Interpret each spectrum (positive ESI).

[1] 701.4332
# +++ [>25%]
86.0967 [C5H12N+],186.1488 [C10H20NO2+],196.1334 [C11H18NO2+],214.1436 [C11H20NO3+]
# ++ [5-25%]
53.0472,130.0861 [C6H12NO2+],258.1356 [C15H18N2O2+•],292.9462,375.4116,560.5623,641.6547
-> Likely formula C34H57N3O11 ([M+NH4]+, ion C34H61N4O11+). Class: Peptidomimetics. Estimated probability 0.92. RT 374 s.
Possible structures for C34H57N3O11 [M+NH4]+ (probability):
0.06 CCC(C(=O)O)C1C(=O)OC(C(C)C)C(=O)N(C)C(C(C)C)C(=O)OC(C(C)C)C(=O)N(C)C(C(C)C)C(=O)OC(C(C)C)C(=O)N1C (in silico)
0.04 CC(C)C1OC(=O)C(C(C)C)N(C)C(=O)C(C(C)C)OC(=O)C(C(C)CC(=O)O)N(C)C(=O)C(C(C)C)OC(=O)C(C(C)C)N(C)C1=O (in silico)
0.03 CCC(C(=O)O)C1OC(=O)C(C(C)C)N(C)C(=O)C(C(C)C)OC(=O)C(C(C)C)N(C)C(=O)C(C(C)C)OC(=O)C(C(C)C)N(C)C1=O (in silico)
0.87 something else

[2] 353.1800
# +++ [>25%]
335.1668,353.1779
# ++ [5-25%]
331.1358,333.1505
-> Unknown. RT 394 s.

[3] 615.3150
# +++ [>25%]
148.0739 [C7H11NNaO+],202.0840 [C10H13NNaO2+],315.1673,327.1682 [C17H24N2NaO3+]
# ++ [5-25%]
311.1337 [C11H20N4NaO5+],392.3339,393.6638
# + [<5%]
126.9693,139.0578,175.8986,235.7975
-> Likely formula C33H44N4O6 ([M+Na]+, ion C33H44N4NaO6+). Class: Tetrapyrroles and derivatives. Estimated probability 0.96. RT 397 s.
Possible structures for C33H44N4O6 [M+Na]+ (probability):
0.14 C=CC1=C(C)C(Cc2[nH]c(CC3=C(CCC(=O)O)C(C)C(=CC4NC(=O)C(C)C4CC)N3)c(CCC(=O)O)c2C)NC1=O
0.86 something else

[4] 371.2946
# +++ [>25%]
109.1013 [C8H13+],121.1014 [C9H13+],135.1169 [C10H15+],371.2948 [precursor]
# ++ [5-25%]
81.0701 [C6H9+],95.0858 [C7H11+],107.0854 [C8H11+],119.0856 [C9H11+],133.1012 [C10H13+],147.1169 [C11H15+],149.1327 [C11H17+],161.1326 [C12H17+],175.1482 [C13H19+],215.1802 [C16H23+]
-> Ion formula C25H39O2+; adduct and structure open. Class: Steroids and steroid derivatives. Estimated probability 1.00. RT 403 s.

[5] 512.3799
# +++ [>25%]
57.0704 [C4H9+],71.0858 [C5H11+],85.1013 [C6H13+],89.0599 [C4H9O2+],103.0390 [C4H7O3+],103.0755 [C5H11O2+],133.0860 [C6H13O3+]
# ++ [5-25%]
59.0497 [C3H7O+],87.0441 [C4H7O2+],143.0894,147.0647 [C6H11O4+],176.0203,255.0302,503.5288
-> Likely formula C25H50O9 ([M+NH4]+, ion C25H54NO9+). Class: Carboxylic acids and derivatives. Estimated probability 0.98. RT 404 s.
Possible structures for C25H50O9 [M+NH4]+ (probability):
0.46 CCCCCCCCCCCOCCOCCOCCOCCOCCOCCOCC(=O)O
0.03 CCCCCCCCCCOCCOCCOCCOCCOCCOCCOCC(=O)OC
0.51 something else

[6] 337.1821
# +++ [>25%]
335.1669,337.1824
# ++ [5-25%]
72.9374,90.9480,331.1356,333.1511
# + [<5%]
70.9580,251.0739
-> Unknown. RT 417 s.

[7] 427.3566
# +++ [>25%]
81.0702 [C6H9+],95.0856 [C7H11+],107.0856 [C8H11+],109.1012 [C8H13+],121.1010 [C9H13+],123.1167 [C9H15+],135.1165 [C10H15+],149.1325 [C11H17+],151.0759,175.1487 [C13H19+],189.1640 [C14H21+],203.1791 [C15H23+],409.3466 [C29H45O+ (loss of H2O)],427.3579 [precursor]
-> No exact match. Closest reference: Protopanaxadiol, CC(C)=CCCC(C)(O)C1CCC2(C)C1C(O)CC1C3(C)CCC(O)C(C)(C)C3CCC12C ([M+H-2H2O]+ 425.3778), shifted by +1.9793 (+O -CH2). (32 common, 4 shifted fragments) That gives C29H47O2+. Treat the relationship as a lead only. RT 419 s.

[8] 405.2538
# +++ [>25%]
203.1179 [C12H15N2O+],349.1912 [C22H25N2O2+ (loss of C4H8)],405.2541 [precursor]
# ++ [5-25%]
105.1100,123.0437 [C7H7O2+],188.1077 [C12H14NO+],279.8842,284.3348,330.7026,332.1657 [C22H22NO2+ (loss of C4H11N)],333.1617,334.1671,347.1739,370.1484
-> Ion formula C26H33N2O2+; adduct and structure open. Estimated probability 0.93. RT 433 s.

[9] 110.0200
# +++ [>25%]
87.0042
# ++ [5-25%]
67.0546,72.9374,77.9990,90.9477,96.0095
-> Unknown. RT 437 s.

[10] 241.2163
# +++ [>25%]
55.0548 [C4H7+],57.0705 [C4H9+],69.0703 [C5H9+],81.0700 [C6H9+],83.0857 [C6H11+],95.0856 [C7H11+],97.1013 [C7H13+],109.1012 [C8H13+],111.1169 [C8H15+],121.1014 [C9H13+],135.1171,149.1326,191.1795 [C14H23+ (loss of CH6O2)],209.1901 [C14H25O+ (loss of CH4O)]
-> Likely formula C15H28O2 ([M+H]+, ion C15H29O2+). Class: Fatty Acyls. Estimated probability 0.76. RT 479 s.

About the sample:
Sample origin: Mus musculus
MS platform: Q Exactive
Setting: normal light:dark cycle
Social defeat: SD
Strain: C57BL/6N
Latitude and longitude as deposited: 40.10 N, 107.25 W
Material: feces
Treatment: vehicle (borate-buffered saline)
Method: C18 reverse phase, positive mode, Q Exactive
Time: day 62
Data set: ONR Primary - Stool
Repository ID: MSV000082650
